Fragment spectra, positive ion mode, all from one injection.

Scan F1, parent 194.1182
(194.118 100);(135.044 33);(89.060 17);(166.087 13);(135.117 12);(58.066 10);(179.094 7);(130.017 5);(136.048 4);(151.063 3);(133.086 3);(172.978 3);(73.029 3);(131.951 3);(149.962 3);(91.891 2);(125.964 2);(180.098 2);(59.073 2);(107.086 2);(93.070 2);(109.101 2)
The ion is C11H16NO2+. Estimated probability 0.99. Eluted at 4.7 min.
Annotated peaks: 194.118: C11H16NO2+ precursor; 179.094: C10H13NO2+•; 166.087: C9H12NO2+ (loss of C2H4); 135.117: C10H15+ (loss of CHNO2); 135.044: C8H7O2+ (loss of C3H9N); 109.101: C8H13+ (loss of C3H3NO2); 107.086: C8H11+ (loss of C3H5NO2); 93.070: C7H9+ (loss of C4H7NO2); 73.029: C3H5O2+ (loss of C8H11N); 58.066: C3H8N+ (loss of C8H8O2)
Chance of each structure: 0.22 (3-carboxyphenyl)methyl-trimethylazanium, C[N+](C)(C)Cc1cccc(C(=O)O)c1 as [M]+; 0.17 (4-carboxyphenyl)methyl-trimethylazanium, C[N+](C)(C)Cc1ccc(C(=O)O)cc1 as [M]+; 0.11 1,3-Benzodioxolylbutanamine, CCC(N)Cc1ccc2c(c1)OCO2 as [M+H]+; 0.03 C[N+](C)(C)CC(=O)c1ccc(O)cc1 as [M]+ (in silico); 0.47 not listed

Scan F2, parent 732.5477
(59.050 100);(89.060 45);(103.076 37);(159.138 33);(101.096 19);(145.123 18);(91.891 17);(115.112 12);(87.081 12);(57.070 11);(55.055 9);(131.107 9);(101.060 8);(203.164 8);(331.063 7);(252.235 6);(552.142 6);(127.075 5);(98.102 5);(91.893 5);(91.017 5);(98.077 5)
C36H78NO13+; most likely C36H74O13 as [M+NH4]+. No structure assigned. Class: Organooxygen compounds. Estimated probability 0.91. Eluted at 5.3 min.
Annotated peaks: 203.164: C11H23O3+; 159.138: C9H19O2+; 145.123: C8H17O2+; 131.107: C7H15O2+; 127.075: C7H11O2+; 115.112: C7H15O+; 103.076: C5H11O2+; 101.096: C6H13O+; 101.060: C5H9O2+; 89.060: C4H9O2+; 87.081: C5H11O+; 59.050: C3H7O+; 57.070: C4H9+; 55.055: C4H7+

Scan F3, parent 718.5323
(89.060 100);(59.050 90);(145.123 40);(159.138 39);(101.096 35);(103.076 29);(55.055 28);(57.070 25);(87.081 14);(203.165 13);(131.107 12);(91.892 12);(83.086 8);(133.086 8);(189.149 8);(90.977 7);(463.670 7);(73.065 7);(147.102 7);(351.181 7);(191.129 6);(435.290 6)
C35H76NO13+; most likely C35H72O13 as [M+NH4]+. No structure assigned. Estimated probability 0.94. Eluted at 5.0 min.
Annotated peaks: 351.181: C19H27O6+; 203.165: C11H23O3+; 191.129: C9H19O4+; 189.149: C10H21O3+; 159.138: C9H19O2+; 147.102: C7H15O3+; 145.123: C8H17O2+; 133.086: C6H13O3+; 131.107: C7H15O2+; 103.076: C5H11O2+; 101.096: C6H13O+; 89.060: C4H9O2+; 87.081: C5H11O+; 83.086: C6H11+; 73.065: C4H9O+; 59.050: C3H7O+; 57.070: C4H9+; 55.055: C4H7+

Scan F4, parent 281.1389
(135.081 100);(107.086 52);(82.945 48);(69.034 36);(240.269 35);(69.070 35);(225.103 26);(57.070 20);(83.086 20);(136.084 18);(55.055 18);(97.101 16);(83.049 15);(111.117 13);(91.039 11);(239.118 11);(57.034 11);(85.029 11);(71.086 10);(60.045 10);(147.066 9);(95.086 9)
The ion is C15H21O5+. Estimated probability 0.99. Eluted at 4.8 min.
Annotated peaks: 147.066: C6H11O4+ (loss of C9H10O); 135.081: C9H11O+ (loss of C6H10O4); 111.117: C8H15+ (loss of C7H6O5); 107.086: C8H11+ (loss of C7H10O5); 97.101: C7H13+ (loss of C8H8O5); 95.086: C7H11+ (loss of C8H10O5); 91.039: C3H7O3+ (loss of C12H14O2); 85.029: C4H5O2+ (loss of C11H16O3); 83.086: C6H11+ (loss of C9H10O5); 83.049: C5H7O+ (loss of C10H14O4); 71.086: C5H11+; 69.070: C5H9+; 69.034: C4H5O+; 57.070: C4H9+; 57.034: C3H5O+; 55.055: C4H7+

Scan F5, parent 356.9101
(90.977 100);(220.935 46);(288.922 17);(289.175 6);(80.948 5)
No annotation. Eluted at 4.7 min.

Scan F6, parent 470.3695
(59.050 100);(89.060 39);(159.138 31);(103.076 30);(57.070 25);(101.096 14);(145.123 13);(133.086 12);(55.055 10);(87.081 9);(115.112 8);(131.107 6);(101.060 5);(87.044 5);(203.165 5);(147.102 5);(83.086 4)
C23H52NO8+; most likely C23H48O8 as [M+NH4]+. No structure assigned. Class: Organooxygen compounds. Estimated probability 0.98. Eluted at 4.7 min.
Annotated peaks: 203.165: C11H23O3+; 159.138: C9H19O2+; 147.102: C7H15O3+; 145.123: C8H17O2+; 133.086: C6H13O3+; 131.107: C7H15O2+; 115.112: C7H15O+; 103.076: C5H11O2+; 101.096: C6H13O+; 101.060: C5H9O2+; 89.060: C4H9O2+; 87.081: C5H11O+; 87.044: C4H7O2+; 83.086: C6H11+; 59.050: C3H7O+; 57.070: C4H9+; 55.055: C4H7+
Chance of each structure for C23H48O8 [M+NH4]+: 0.08 CCCCOCCCOCCOCCOCCOCCOCCOCCOCCCC (in silico); 0.04 CCCCCOCCOCCOCCOCCOCCOCCOCCOCCCC; 0.88 not listed

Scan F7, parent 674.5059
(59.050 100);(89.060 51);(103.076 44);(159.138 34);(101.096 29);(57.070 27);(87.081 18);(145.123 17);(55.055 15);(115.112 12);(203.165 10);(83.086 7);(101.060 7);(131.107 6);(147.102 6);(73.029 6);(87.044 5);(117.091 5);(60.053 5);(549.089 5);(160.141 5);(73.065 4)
C33H72NO12+; most likely C33H68O12 as [M+NH4]+. No structure assigned. Class: Organooxygen compounds. Estimated probability 0.91. Eluted at 5.1 min.
Annotated peaks: 203.165: C11H23O3+; 159.138: C9H19O2+; 147.102: C7H15O3+; 145.123: C8H17O2+; 131.107: C7H15O2+; 117.091: C6H13O2+; 115.112: C7H15O+; 103.076: C5H11O2+; 101.096: C6H13O+; 101.060: C5H9O2+; 89.060: C4H9O2+; 87.081: C5H11O+; 87.044: C4H7O2+; 83.086: C6H11+; 73.065: C4H9O+; 73.029: C3H5O2+; 59.050: C3H7O+; 57.070: C4H9+; 55.055: C4H7+

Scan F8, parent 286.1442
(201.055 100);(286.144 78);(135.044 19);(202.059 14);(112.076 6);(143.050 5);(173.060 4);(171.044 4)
[M+H]+ of Piperine (C17H19NO3); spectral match. O=C(C=CC=Cc1ccc2c(c1)OCO2)N1CCCCC1. Belongs to Alkaloids and derivatives. Eluted at 4.6 min.
Annotated peaks: 286.144: C17H20NO3+ precursor; 201.055: C12H9O3+ (*C(=O)C=CC=Cc1ccc2c(c1)OCO2); 173.060: C11H9O2+ (*C=CC=Cc1ccc2c(c1)OCO2); 171.044: C11H7O2+ (loss of C6H13NO); 143.050: C10H7O+ (loss of C7H13NO2); 135.044: C8H7O2+ (loss of C9H13NO); 112.076: C6H10NO+ (*C(=O)N1CCCCC1)

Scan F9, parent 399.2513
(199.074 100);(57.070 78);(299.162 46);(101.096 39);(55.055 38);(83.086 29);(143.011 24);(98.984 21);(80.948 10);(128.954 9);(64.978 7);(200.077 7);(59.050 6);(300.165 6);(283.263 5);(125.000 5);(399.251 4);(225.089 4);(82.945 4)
The ion is C18H40O7P+. Class: Organic phosphoric acids and derivatives. Estimated probability 1.00. Eluted at 5.6 min.
Annotated peaks: 399.251: C18H40O7P+ precursor; 299.162: C12H28O6P+ (loss of C6H12O); 225.089: C8H18O5P+ (loss of C10H22O2); 199.074: C6H16O5P+; 143.011: C2H8O5P+; 125.000: C2H6O4P+; 101.096: C6H13O+; 98.984: H4O4P+; 83.086: C6H11+; 59.050: C3H7O+; 57.070: C4H9+; 55.055: C4H7+

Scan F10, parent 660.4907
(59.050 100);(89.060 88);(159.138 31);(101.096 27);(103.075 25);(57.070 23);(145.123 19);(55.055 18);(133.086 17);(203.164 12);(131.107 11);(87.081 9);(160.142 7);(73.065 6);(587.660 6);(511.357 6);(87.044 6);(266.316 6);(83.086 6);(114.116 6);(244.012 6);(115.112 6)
C32H70NO12+; most likely C32H66O12 as [M+NH4]+. No structure assigned. Class: Organooxygen compounds. Estimated probability 0.97. Eluted at 4.8 min.
Annotated peaks: 203.164: C11H23O3+; 159.138: C9H19O2+; 145.123: C8H17O2+; 133.086: C6H13O3+; 131.107: C7H15O2+; 115.112: C7H15O+; 103.075: C5H11O2+; 101.096: C6H13O+; 89.060: C4H9O2+; 87.081: C5H11O+; 87.044: C4H7O2+; 83.086: C6H11+; 73.065: C4H9O+; 59.050: C3H7O+; 57.070: C4H9+; 55.055: C4H7+

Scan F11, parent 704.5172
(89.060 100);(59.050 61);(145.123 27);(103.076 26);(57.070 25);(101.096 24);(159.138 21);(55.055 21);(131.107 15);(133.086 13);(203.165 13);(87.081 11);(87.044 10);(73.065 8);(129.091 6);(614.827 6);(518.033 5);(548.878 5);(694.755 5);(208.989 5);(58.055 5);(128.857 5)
C34H74NO13+; most likely C34H70O13 as [M+NH4]+. No structure assigned. Class: Organooxygen compounds. Estimated probability 0.94. Eluted at 4.8 min.
Annotated peaks: 203.165: C11H23O3+; 159.138: C9H19O2+; 145.123: C8H17O2+; 133.086: C6H13O3+; 131.107: C7H15O2+; 129.091: C7H13O2+; 103.076: C5H11O2+; 101.096: C6H13O+; 89.060: C4H9O2+; 87.081: C5H11O+; 87.044: C4H7O2+; 73.065: C4H9O+; 59.050: C3H7O+; 57.070: C4H9+; 55.055: C4H7+

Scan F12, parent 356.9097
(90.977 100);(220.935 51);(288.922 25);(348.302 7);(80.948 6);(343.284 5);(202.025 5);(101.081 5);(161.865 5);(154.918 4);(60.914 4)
No confident match or formula. Eluted at 6.2 min.

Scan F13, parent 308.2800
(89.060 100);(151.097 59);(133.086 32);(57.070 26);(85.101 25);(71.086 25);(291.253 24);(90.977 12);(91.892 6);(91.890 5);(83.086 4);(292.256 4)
C16H38NO4+; most likely C16H34O4 as [M+NH4]+. No structure assigned. Class: Organooxygen compounds. Estimated probability 0.98. Eluted at 5.4 min.
Annotated peaks: 291.253: C16H35O4+ (loss of NH3); 151.097: C6H15O4+ (loss of C10H23N); 85.101: C6H13+; 83.086: C6H11+; 71.086: C5H11+; 57.070: C4H9+
Chance of each structure for C16H34O4 [M+NH4]+: 0.49 2-[2-(2-decoxyethoxy)ethoxy]ethanol, CCCCCCCCCCOCCOCCOCCO; 0.14 2-[2-[2-(8-methylnonoxy)ethoxy]ethoxy]ethanol, CC(C)CCCCCCCOCCOCCOCCO; 0.06 2-[2-[2-(3-methylnonoxy)ethoxy]ethoxy]ethanol, CCCCCCC(C)CCOCCOCCOCCO; 0.04 2-[2-[2-(7-methylnonoxy)ethoxy]ethoxy]ethanol, CCC(C)CCCCCCOCCOCCOCCO; 0.27 not listed

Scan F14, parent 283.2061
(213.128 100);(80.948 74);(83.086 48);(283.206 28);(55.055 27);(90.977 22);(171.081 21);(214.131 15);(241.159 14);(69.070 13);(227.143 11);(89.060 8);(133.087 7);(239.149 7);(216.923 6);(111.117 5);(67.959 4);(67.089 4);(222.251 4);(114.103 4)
The ion is C20H27O+. Estimated probability 0.93. Eluted at 6.3 min.
Annotated peaks: 283.206: C20H27O+ precursor; 241.159: C17H21O+ (loss of C3H6); 227.143: C16H19O+ (loss of C4H8); 213.128: C15H17O+ (loss of C5H10); 171.081: C12H11O+ (loss of C8H16); 111.117: C8H15+ (loss of C12H12O); 83.086: C6H11+; 69.070: C5H9+; 55.055: C4H7+
Chance of each structure for C20H26O [M+H]+: 0.16 CC(C)=CCCc1c(C)ccc2cc(C(C)C)c(O)cc12; 0.11 5,5,9-trimethyl-3-propan-2-yl-7,8-dihydro-6H-anthracen-2-ol, Cc1c2c(cc3cc(C(C)C)c(O)cc13)C(C)(C)CCC2; 0.73 not listed

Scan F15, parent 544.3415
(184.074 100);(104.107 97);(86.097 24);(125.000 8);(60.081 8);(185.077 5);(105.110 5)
LPC 20:4, C28H50NO7P, [M+H]+; lysophosphatidylcholine by its class-specific fragments. Eluted at 5.1 min.
Annotated peaks: 184.074: C5H15NO4P+; 125.000: C2H6O4P+; 104.107: C5H14NO+; 86.097: C5H12N+; 60.081: C3H10N+

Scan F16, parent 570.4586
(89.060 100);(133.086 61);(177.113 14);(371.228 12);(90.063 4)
C29H64NO9+; most likely C29H60O9 as [M+NH4]+. No structure assigned. Class: Organooxygen compounds. Estimated probability 0.96. Eluted at 6.2 min.
Annotated peaks: 371.228: C16H35O9+ (loss of C13H29N); 177.113: C8H17O4+; 133.086: C6H13O3+; 89.060: C4H9O2+
Chance of each structure for C29H60O9 [M+NH4]+: 0.26 CCCCCCCCCCCC(C)OCCOCCOCCOCCOCCOCCOCCOCCO; 0.14 CCCCCCCCCCCCCOCCOCCOCCOCCOCCOCCOCCOCCO; 0.04 CCCCCCCCCCC(CC)OCCOCCOCCOCCOCCOCCOCCOCCO (in silico); 0.03 CCCCCCC(CCCCCC)OCCOCCOCCOCCOCCOCCOCCOCCO (in silico); 0.53 not listed

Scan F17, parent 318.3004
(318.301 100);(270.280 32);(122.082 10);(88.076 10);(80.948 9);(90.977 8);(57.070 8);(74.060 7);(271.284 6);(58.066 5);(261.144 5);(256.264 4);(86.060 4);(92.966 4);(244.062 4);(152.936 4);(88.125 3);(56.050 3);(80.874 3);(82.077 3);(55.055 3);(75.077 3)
The ion is C18H40NO3+. Estimated probability 0.92. Eluted at 4.8 min.
Annotated peaks: 318.301: C18H40NO3+ precursor; 270.280: C17H36NO+ (loss of CH4O2); 256.264: C16H34NO+ (loss of C2H6O2); 122.082: C4H12NO3+ (loss of C14H28); 88.076: C4H10NO+; 86.060: C4H8NO+; 74.060: C3H8NO+; 58.066: C3H8N+; 57.070: C4H9+; 56.050: C3H6N+; 55.055: C4H7+

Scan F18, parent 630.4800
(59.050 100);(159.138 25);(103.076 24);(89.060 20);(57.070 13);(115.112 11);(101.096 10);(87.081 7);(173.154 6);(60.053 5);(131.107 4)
C31H68NO11+; most likely C31H64O11 as [M+NH4]+. No structure assigned. Class: Organooxygen compounds. Estimated probability 0.94. Eluted at 5.2 min.
Annotated peaks: 173.154: C10H21O2+; 159.138: C9H19O2+; 131.107: C7H15O2+; 115.112: C7H15O+; 103.076: C5H11O2+; 101.096: C6H13O+; 89.060: C4H9O2+; 87.081: C5H11O+; 59.050: C3H7O+; 57.070: C4H9+

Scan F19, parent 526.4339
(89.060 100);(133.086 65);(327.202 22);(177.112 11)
C27H60NO8+; most likely C27H56O8 as [M+NH4]+. No structure assigned. Class: Organooxygen compounds. Estimated probability 0.99. Eluted at 6.2 min.
Annotated peaks: 327.202: C14H31O8+ (loss of C13H29N)
Chance of each structure for C27H56O8 [M+NH4]+: 0.19 CCCCCCCCCCCCCOCCOCCOCCOCCOCCOCCOCCO; 0.10 CCCCCCCCCCCC(C)OCCOCCOCCOCCOCCOCCOCCO (in silico); 0.71 not listed

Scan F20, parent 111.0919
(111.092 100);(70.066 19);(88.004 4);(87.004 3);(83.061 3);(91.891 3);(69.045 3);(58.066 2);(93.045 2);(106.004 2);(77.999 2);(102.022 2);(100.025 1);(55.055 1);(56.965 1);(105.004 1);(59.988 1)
The ion is C6H11N2+. Estimated probability 1.00. Eluted at 4.8 min.
Annotated peaks: 111.092: C6H11N2+ precursor; 83.061: C4H7N2+ (loss of C2H4); 70.066: C4H8N+ (loss of C2H3N); 69.045: C3H5N2+ (loss of C3H6); 58.066: C3H8N+ (loss of C3H3N); 55.055: C4H7+ (loss of C2H4N2)

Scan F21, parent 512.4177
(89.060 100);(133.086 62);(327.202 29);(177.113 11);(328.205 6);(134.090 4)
C26H58NO8+; most likely C26H54O8 as [M+NH4]+. No structure assigned. Class: Organooxygen compounds. Estimated probability 0.96. Eluted at 5.9 min.
Annotated peaks: 327.202: C14H31O8+ (loss of C12H27N); 177.113: C8H17O4+; 133.086: C6H13O3+; 89.060: C4H9O2+
Chance of each structure for C26H54O8 [M+NH4]+: 0.30 Dodecylheptaglycol, CCCCCCCCCCCCOCCOCCOCCOCCOCCOCCOCCO; 0.05 CCCCCCCCCCC(C)OCCOCCOCCOCCOCCOCCOCCO (in silico); 0.65 not listed

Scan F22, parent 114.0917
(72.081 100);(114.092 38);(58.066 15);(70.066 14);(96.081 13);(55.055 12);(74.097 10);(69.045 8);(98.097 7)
The ion is C6H12NO+. Estimated probability 1.00. Eluted at 5.7 min.
Annotated peaks: 114.092: C6H12NO+ precursor; 96.081: C6H10N+ (loss of H2O); 72.081: C4H10N+ (loss of C2H2O); 70.066: C4H8N+ (loss of C2H4O); 58.066: C3H8N+ (loss of C3H4O); 55.055: C4H7+ (loss of C2H5NO)

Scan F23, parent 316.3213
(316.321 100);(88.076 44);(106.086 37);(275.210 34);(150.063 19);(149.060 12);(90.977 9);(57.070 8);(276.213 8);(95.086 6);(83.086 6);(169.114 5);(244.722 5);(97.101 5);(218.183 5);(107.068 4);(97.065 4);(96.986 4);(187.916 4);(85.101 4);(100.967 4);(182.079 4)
The ion is C19H42NO2+. Estimated probability 0.96. Eluted at 4.9 min.
Annotated peaks: 316.321: C19H42NO2+ precursor; 97.101: C7H13+; 97.065: C6H9O+; 95.086: C7H11+; 85.101: C6H13+; 83.086: C6H11+; 57.070: C4H9+

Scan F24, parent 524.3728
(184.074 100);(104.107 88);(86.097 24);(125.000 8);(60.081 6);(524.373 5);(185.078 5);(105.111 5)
LPC 18:0, C26H54NO7P, [M+H]+; lysophosphatidylcholine by its class-specific fragments. Eluted at 5.8 min.
Annotated peaks: 524.373: C26H55NO7P+ precursor; 184.074: C5H15NO4P+; 125.000: C2H6O4P+; 104.107: C5H14NO+; 86.097: C5H12N+; 60.081: C3H10N+

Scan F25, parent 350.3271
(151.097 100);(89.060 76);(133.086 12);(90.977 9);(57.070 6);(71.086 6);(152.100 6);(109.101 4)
C19H44NO4+; most likely C19H40O4 as [M+NH4]+. No structure assigned. Class: Organooxygen compounds. Estimated probability 0.94. Eluted at 6.3 min.
Annotated peaks: 151.097: C6H15O4+ (loss of C13H29N); 109.101: C8H13+; 71.086: C5H11+; 57.070: C4H9+
Chance of each structure for C19H40O4 [M+NH4]+: 0.50 2-[2-(2-tridecoxyethoxy)ethoxy]ethanol, CCCCCCCCCCCCCOCCOCCOCCO; 0.09 2-[2-(2-tridecan-2-yloxyethoxy)ethoxy]ethanol, CCCCCCCCCCCC(C)OCCOCCOCCO; 0.41 not listed

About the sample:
Organism or sample type: Homo sapiens
Acquired on: Q Exactive
Sample metadata: material: serum
Project: U19 T1000 Serum Untargeted Metabolomics
